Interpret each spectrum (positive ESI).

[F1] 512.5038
55.055 22
57.071 170 C4H9+
67.055 26
69.071 30
70.066 158 C4H8N+
71.086 101 C5H11+
81.071 34 C6H9+
83.086 33
85.102 49 C6H13+
88.076 262 C4H10NO+
95.086 40 C7H11+
102.092 205 C5H12NO+
228.232 46 C14H30NO+
256.263 735 C16H34NO+
274.274 62 C16H36NO2+
283.263 828 C18H35O2+
311.294 37
512.503 999 precursor
Assignment: Ion formula C32H66NO3+; adduct and structure open. Energy setting: 27.5.

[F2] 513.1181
91.055 196 C7H7+
103.055 568 C8H7+
104.058 112
115.054 375 C9H7+
124.039 139
131.049 999 C9H7O+
132.053 210
143.049 327 C10H7O+
163.003 208
190.997 418
192.029 165
205.013 261
209.008 672 C9H5O6+
229.049 199 C13H9O4+
249.003 144
267.065 210 C16H11O4+
295.060 431 C17H11O5+
467.111 126
Assignment: C29H21O9+; most likely C29H20O9 as [M+H]+. No structure assigned. Energy setting: 27.5.

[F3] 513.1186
91.055 377 C7H7+
103.055 499 C8H7+
115.055 999 C9H7+
131.049 875 C9H7O+
143.049 760 C10H7O+
163.003 276
183.044 194 C12H7O2+
190.997 750
205.013 257
209.008 745 C9H5O6+
211.039 265 C13H7O3+
229.050 451 C13H9O4+
249.003 206
267.065 516 C16H11O4+
295.060 545 C17H11O5+
371.128 208
449.103 214 C28H17O6+
467.113 287 C28H19O7+
Assignment: C29H21O9+; most likely C29H20O9 as [M+H]+. No structure assigned. Energy setting: 27.5.

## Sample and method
Source given for the study: Scutellaria barbata
Acquired on: Q Exactive
Title: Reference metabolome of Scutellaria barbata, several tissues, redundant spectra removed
